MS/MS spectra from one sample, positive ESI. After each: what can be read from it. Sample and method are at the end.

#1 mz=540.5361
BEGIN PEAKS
70.067  6
80.051  7
88.075  9 C4H10NO+
95.087  6
102.092  12 C5H12NO+
107.085  6
123.119  7
133.104  5
135.117  6
149.130  6
159.114  5
256.264  195 C16H34NO+
274.268  8
283.263  40 C18H35O2+
284.298  56 C18H38NO+
311.295  212 C20H39O2+
385.294  7
403.304  11
435.378  6
487.443  13
504.448  6
505.376  5
505.397  6
505.418  10
505.446  12
505.472  8
522.463  6
522.518  9
523.410  19
523.461  11
540.532  1000 C34H70NO3+ precursor
END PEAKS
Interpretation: The ion is C34H70NO3+. (p = 0.99). Retention time: 9.3 min.

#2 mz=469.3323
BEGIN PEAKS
81.071  39
95.086  51 C7H11+
107.085  63 C8H11+
109.101  84 C8H13+
119.087  40 C9H11+
121.101  81 C9H13+
133.100  88 C10H13+
135.118  71 C10H15+
147.119  61 C11H15+
161.135  69
173.131  97 C13H17+
174.146  43
175.147  107 C13H19+
177.161  81
187.150  86 C14H19+
189.161  105
201.171  49
203.176  43
213.162  67
215.183  128
225.158  39
227.179  92 C17H23+
233.155  53 C15H21O2+
239.182  61 C18H23+
241.191  61
245.154  48 C16H21O2+
279.213  58 C21H27+ (C9H18O4 lost)
348.279  41
363.302  611 C27H39+ (C3H6O4 lost)
373.296  42
391.294  108
409.302  53
423.283  40
423.325  1000 C29H43O2+ (CH2O2 lost)
423.371  63
433.376  59
END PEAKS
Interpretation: The ion is C30H45O4+. (p = 0.98). Retention time: 9.3 min.

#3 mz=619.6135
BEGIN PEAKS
69.072  45
81.071  50 C6H9+
83.087  76 C6H11+
95.086  62 C7H11+
97.102  89 C7H13+
100.077  35
109.102  61 C8H13+
111.117  64 C8H15+
114.092  53 C6H12NO+
121.102  59 C9H13+
123.118  41 C9H15+
125.133  31
128.107  40 C7H14NO+
135.117  85 C10H15+
137.133  28
142.123  30
149.134  77 C11H17+
156.139  27
163.149  55 C12H19+
170.155  31
177.164  38
184.171  30
191.180  28
198.187  28
205.196  28
212.201  29
219.212  28
226.217  31
240.234  35
254.248  34
275.274  352 C20H35+
284.295  58 C18H38NO+
293.285  472 C20H37O+
310.310  1000 C20H40NO+
311.317  34
619.612  26 C40H79N2O2+ precursor
END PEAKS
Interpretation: The ion is C40H79N2O2+. (p = 0.93). Retention time: 9.3 min.

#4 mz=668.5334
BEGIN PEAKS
72.082  65 C4H10N+
83.087  40 C6H11+
86.097  160 C5H12N+
97.102  37
109.100  35
128.105  37
135.121  38
142.121  31
149.135  48
177.169  35
185.166  74 C10H21N2O+
213.159  86
231.171  395 C11H23N2O3+
268.258  39
268.299  43 C18H38N+
275.273  113 C20H35+
284.303  33
293.286  96 C20H37O+
310.311  246 C20H40NO+
344.252  34
393.348  240 C24H45N2O2+
413.270  90
421.343  439
438.371  96 C25H48N3O3+
439.358  241 C25H47N2O4+
492.415  78
510.429  62
520.418  114
538.421  386 C30H56N3O5+ (C6H14N2O lost)
538.445  67
552.441  111 C31H58N3O5+ (C5H12N2O lost)
615.475  39
623.500  65
651.503  1000 C36H67N4O6+ (NH3 lost)
651.544  37
652.503  40 C35H66N5O6+ (CH4 lost)
END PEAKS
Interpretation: C36H70N5O6+; most likely C36H66N4O6 as [M+NH4]+. No structure assigned. (p = 0.97). Retention time: 9.3 min.

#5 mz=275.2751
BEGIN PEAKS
41.045  40
55.057  15
67.055  204 C5H7+
69.071  95 C5H9+
77.039  165 C6H5+ (C14H30 lost)
79.055  221 C6H7+ (C14H28 lost)
81.071  216 C6H9+ (C14H26 lost)
91.055  159 C7H7+ (C13H28 lost)
93.071  391 C7H9+ (C13H26 lost)
95.085  314 C7H11+ (C13H24 lost)
105.067  43
107.085  194 C8H11+ (C12H24 lost)
109.098  174
121.100  218
135.119  326
149.126  165
149.137  38
177.161  111
191.179  29 C14H23+ (C6H12 lost)
205.193  30
219.202  123
275.272  1000 C20H35+ precursor
END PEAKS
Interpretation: The ion is C20H35+. (p = 0.99). Retention time: 9.3 min.

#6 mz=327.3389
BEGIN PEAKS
41.042  113
55.057  123
57.071  150 C4H9+
67.056  123
69.071  342 C5H9+
71.087  129 C5H11+
79.055  89 C6H7+
81.071  218 C6H9+
83.087  357 C6H11+
86.099  123
91.053  118 C7H7+
93.071  118 C7H9+
95.086  232 C7H11+
97.067  102
97.101  278 C7H13+
98.986  106
100.078  90
107.086  192 C8H11+
109.102  205 C8H13+
111.081  126 C7H11O+
111.116  147 C8H15+
114.091  121 C6H12NO+
121.102  161 C9H13+
123.115  129
125.096  67 C8H13O+
128.106  94
135.117  170 C10H15+ (C10H28N2O lost)
149.131  101 C11H17+ (C9H26N2O lost)
163.144  89
177.165  84 C13H21+ (C7H22N2O lost)
191.176  83
268.300  132 C18H38N+ (C2H5NO lost)
275.274  375
293.284  262
293.302  104
310.311  1000 C20H40NO+ (NH3 lost)
END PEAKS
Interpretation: C20H43N2O+; most likely C20H42N2O as [M+H]+. No structure assigned. (p = 0.87). Retention time: 9.4 min.

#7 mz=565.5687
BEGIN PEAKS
69.072  42
97.101  60 C7H13+
107.086  44 C8H11+
111.119  41
133.065  94 C9H9O+
135.119  24
149.136  58
157.104  23
165.160  26
203.140  32
209.124  26
219.208  27
226.211  21
226.231  21
247.236  161 C13H31N2O2+
256.262  619 C16H34NO+
265.262  67 C17H33N2+
282.279  411 C18H36NO+
284.296  1000 C18H38NO+
293.285  39
310.311  408 C20H40NO+
END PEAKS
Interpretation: The ion is C36H73N2O2+. (p = 0.97). Retention time: 9.4 min.
Structure candidates for C36H72N2O2 [M+H]+, most likely first: 15% CCCCCCCCCCCCCCCCCC(=O)NC(C)NC(=O)CCCCCCCCCCCCCCC (in silico) | 85% not listed

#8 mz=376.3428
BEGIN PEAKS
57.073  58
67.056  32
69.071  35
71.087  112 C5H11+
81.071  67 C6H9+
83.087  32 C6H11+
85.104  58
93.068  27
95.086  151 C7H11+
97.104  35
109.101  70 C8H13+
123.120  98
125.130  32
137.135  33
249.255  33
250.169  22
267.268  213 C18H35O+ (C3H11NO3 lost)
285.280  96 C18H37O2+ (C3H9NO2 lost)
341.306  1000 C21H41O3+ (H2O + NH3 lost)
359.312  20
359.326  40
END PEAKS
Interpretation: Level 3: C21H42O4 | [M+NH4]+ | MG 18:0 or isomer. Retention time: 9.5 min.

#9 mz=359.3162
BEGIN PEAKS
41.044  36
43.058  135
55.057  56
57.072  296
67.055  208 C5H7+
69.071  101 C5H9+
71.087  347 C5H11+
80.051  143
81.071  244 C6H9+
83.090  86
85.103  483
95.086  482 C7H11+
97.103  130 C7H13+
99.115  28
109.103  351
111.117  139 C8H15+
123.120  167
137.141  66
149.133  23
151.154  92
215.206  55
249.255  30
267.269  230 C18H35O+ (C3H8O3 lost)
285.280  190 C18H37O2+ (C3H6O2 lost)
341.306  1000 C21H41O3+ (H2O lost)
END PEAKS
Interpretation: The ion is C21H43O4+. (p = 1.00). Retention time: 9.5 min.

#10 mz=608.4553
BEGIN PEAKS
81.072  43
83.087  29
95.086  49 C7H11+
111.116  33
119.088  35
123.116  23
133.105  27
149.133  39
151.111  26
163.116  30
171.118  42 C13H15+
195.142  44
245.198  33
257.190  59 C18H25O+
275.200  44 C18H27O2+
284.291  76
293.212  140 C18H29O3+
295.228  36
298.311  209 C19H40NO+
299.313  100
299.327  64
310.311  93 C20H40NO+
311.314  135
313.263  37
393.344  42
393.368  63
411.364  604 C29H47O+ (C6H15NO6 lost)
429.376  1000 C29H49O2+ (C6H13NO5 lost)
572.504  38
590.335  26
591.486  96
END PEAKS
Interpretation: The ion is C35H62NO7+. (p = 0.92). Retention time: 9.5 min.

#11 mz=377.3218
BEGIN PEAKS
41.044  65
57.074  49
69.070  680 C5H9+
79.054  91 C6H7+
81.070  253 C6H9+
83.087  193 C6H11+
95.086  117 C7H11+
105.068  71
109.104  68
117.074  60
125.132  124 C9H17+
129.068  47
141.072  44 C11H9+
143.088  105
155.084  167 C12H11+
157.099  232
159.117  87 C12H15+
167.091  48
171.111  73
183.117  125 C14H15+ (C14H26 lost)
185.134  81 C14H17+ (C14H24 lost)
195.116  110 C15H15+ (C13H26 lost)
197.130  58
209.130  121
211.154  141
223.147  76 C17H19+ (C11H22 lost)
237.157  114
237.168  71
251.179  256 C19H23+ (C9H18 lost)
252.191  228
253.193  295 C19H25+ (C9H16 lost)
283.239  63
293.222  253
307.243  65 C23H31+ (C5H10 lost)
342.312  221
377.319  1000 C28H41+ precursor
END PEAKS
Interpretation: The ion is C28H41+. (p = 0.91). Retention time: 9.5 min.
Structure candidates for C28H44O2 [M+H-2H2O]+, most likely first: 20% 5,6-Epoxyergosterol, CC(C)C(C)C=CC(C)C1CCC2C3=CC4OC45CC(O)CCC5(C)C3CCC21C | 5% 1alpha-hydroxyvitamin D2, C=C1C(=CC=C2CCCC3(C)C2CCC3C(C)C=CC(C)C(C)C)CC(O)CC1O | 75% not listed

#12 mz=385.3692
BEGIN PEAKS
43.059  377
57.072  719
67.056  514
69.072  827
71.088  864
81.071  896 C6H9+
83.087  842 C6H11+
85.102  710 C6H13+
93.072  515
95.087  1000 C7H11+
97.065  546 C6H9O+
97.103  617 C7H13+
107.087  510 C8H11+
109.102  612 C8H13+
111.082  314 C7H11O+
111.115  260
121.102  756 C9H13+
123.120  218
125.097  357 C8H13O+
135.118  739 C10H15+
137.134  218
139.113  315 C9H15O+
149.134  502 C11H17+
153.127  292 C10H17O+
157.127  220
163.146  394
167.143  399 C11H19O+
177.166  274
181.158  582 C12H21O+
191.180  398 C14H23+ (C10H26O3 lost)
195.177  634 C13H23O+ (C11H26O2 lost)
205.195  591 C15H25+ (C9H24O3 lost)
233.225  284
331.335  917 C24H43+ (3 H2O lost)
349.345  769 C24H45O+ (2 H2O lost)
367.352  257
END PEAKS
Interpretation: C24H49O3+; most likely C24H48O3 as [M+H]+. No structure assigned. (p = 0.97). Retention time: 9.5 min.

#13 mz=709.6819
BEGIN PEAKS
100.113  35
364.362  43
381.384  196 C24H49N2O+
384.328  81 C26H42NO+
385.333  70 C23H45O4+
392.383  45
401.356  25
402.352  34
409.415  172 C26H53N2O+
666.611  43
673.658  1000 C44H85N2O2+ (2 H2O lost)
691.668  336 C44H87N2O3+ (H2O lost)
692.545  29
709.676  629 C44H89N2O4+ precursor
END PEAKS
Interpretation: C44H89N2O4+; most likely C44H88N2O4 as [M+H]+. No structure assigned. Likely class: Fatty Acyls. (p = 0.90). Retention time: 9.5 min.
Structure candidates for C44H88N2O4 [M+H]+, most likely first: 13% CCCCCCC(O)CCCCCCCCCCC(=O)NCCCCCCCCNC(=O)CCCCCCCCCCC(O)CCCCCC (in silico) | 4% 2-hydroxy-N-[4-(2-hydroxyicosanoylamino)butyl]icosanamide, CCCCCCCCCCCCCCCCCCC(O)C(=O)NCCCCNC(=O)C(O)CCCCCCCCCCCCCCCCCC | 3% CCCCCCCCC(O)CCCCCCCCCCC(=O)NCCCCCCNC(=O)CCCCCCCCCCC(O)CCCCCC (in silico) | 80% not listed

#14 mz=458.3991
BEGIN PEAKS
81.070  41 C6H9+
89.063  54
95.086  205 C7H11+
97.103  89
107.087  76
109.106  125
119.086  74 C9H11+
121.102  125 C9H13+
123.117  101 C9H15+
133.103  65 C10H13+
135.118  86 C10H15+
137.138  40
145.067  55
145.108  62
147.113  41
149.130  69
151.152  84
161.132  43 C12H17+
165.088  58
175.151  90
177.167  106
189.163  62 C14H21+
191.182  297 C14H23+
201.168  80
203.181  346 C15H23+
205.159  81 C14H21O+
217.199  167
219.183  135
245.192  71 C17H25O+
245.232  71
313.257  60
315.185  161
423.361  1000 C30H47O+ (H2O + NH3 lost)
441.323  48
441.358  119
441.375  191 C30H49O2+ (NH3 lost)
END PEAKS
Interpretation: C30H52NO2+; most likely C30H48O2 as [M+NH4]+. No structure assigned. (p = 0.93). Retention time: 9.7 min.

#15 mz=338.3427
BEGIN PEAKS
41.042  110
43.057  194
55.056  389
57.071  409 C4H9+
67.056  233 C5H7+
69.071  782 C5H9+
71.086  286 C5H11+
72.081  89 C4H10N+
79.054  212 C6H7+
81.070  510 C6H9+
83.086  783 C6H11+
85.102  178 C6H13+
86.060  133 C4H8NO+
93.070  293 C7H9+
95.086  607 C7H11+
97.101  679 C7H13+
100.075  269 C5H10NO+
107.085  242 C8H11+
109.101  335 C8H13+
111.080  157 C7H11O+
111.116  240 C8H15+
114.090  236 C6H12NO+
121.101  334 C9H13+
123.117  125 C9H15+
125.095  178 C8H13O+
125.132  88 C9H17+
128.106  135 C7H14NO+
135.116  382 C10H15+
139.112  114 C9H15O+ (C13H29N lost)
149.132  304 C11H17+ (C11H27NO lost)
163.146  198
177.162  96 C13H21+ (C9H23NO lost)
296.328  140
303.303  513 C22H39+ (H2O + NH3 lost)
321.313  584 C22H41O+ (NH3 lost)
338.339  1000 C22H44NO+ precursor
END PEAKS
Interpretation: The ion is C22H44NO+. (p = 1.00). Retention time: 9.8 min.

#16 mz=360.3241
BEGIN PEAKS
94.066  80 C6H8N+
276.211  36
276.232  179 C18H30NO+ (C6H12 lost)
276.243  54
318.277  211 C21H36NO+ (C3H6 lost)
360.325  1000 C24H42NO+ precursor
END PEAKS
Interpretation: C24H42NO+; most likely C24H41NO as [M+H]+. No structure assigned. (p = 0.98). Retention time: 9.8 min.
Structure candidates for C24H41NO [M+H]+, most likely first: 17% CCCCCCCCCCCC(=O)Nc1c(C(C)C)cccc1C(C)C (in silico) | 83% not listed

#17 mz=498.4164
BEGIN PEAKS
55.057  35
69.073  55
71.050  22
77.039  29
79.056  33
80.051  71 C5H6N+
81.070  110 C6H9+
83.087  103
87.046  44
91.054  25
95.084  129
97.066  36
99.080  33
107.086  93 C8H11+
109.101  49 C8H13+
111.080  56 C7H11O+
121.099  62
135.116  58 C10H15+
142.090  40
153.123  25
163.145  26
181.154  36
191.173  37
209.189  116 C14H25O+
255.195  803 C15H27O3+
283.226  1000 C17H31O3+
463.349  43
463.374  852
463.434  29
463.448  43
481.370  73
481.393  29
498.416  223 C29H56NO5+ precursor
END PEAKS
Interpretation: Level 3: DG 12:1_14:1 | C29H52O5 | [M+NH4]+. Retention time: 9.8 min.

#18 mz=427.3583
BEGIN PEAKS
71.087  55 C5H11+
79.056  27 C6H7+
81.070  76 C6H9+
83.088  34
85.102  29 C6H13+
93.070  45 C7H9+
95.086  66 C7H11+
105.069  71 C8H9+
107.051  35 C7H7O+
107.087  62 C8H11+
109.102  56 C8H13+
111.116  37 C8H15+
121.069  39
121.103  63 C9H13+
131.085  52 C10H11+
133.101  47 C10H13+
135.117  117 C10H15+
137.060  124 C8H9O2+
145.102  38 C11H13+
147.081  29 C10H11O+
149.132  47 C11H17+
163.148  39 C12H19+
165.088  39
173.096  113 C12H13O+
173.123  27
177.165  27 C13H21+
189.089  33
213.117  29
275.272  86 C20H35+ (C9H12O2 lost)
275.283  31
283.203  31
303.267  106 C21H35O+ (C8H12O lost)
369.302  29
409.348  82 C29H45O+ (H2O lost)
410.329  55
427.355  1000 C29H47O2+ precursor
END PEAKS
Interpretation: The ion is C29H47O2+. (p = 0.90). Retention time: 9.9 min.

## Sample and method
Source given for the study: unidentified soil organisms
Instrument: TripleTOF 5600
Material: soil
Method: positive mode, TripleTOF 5600
Data set: Nitrogen deposition soil samples
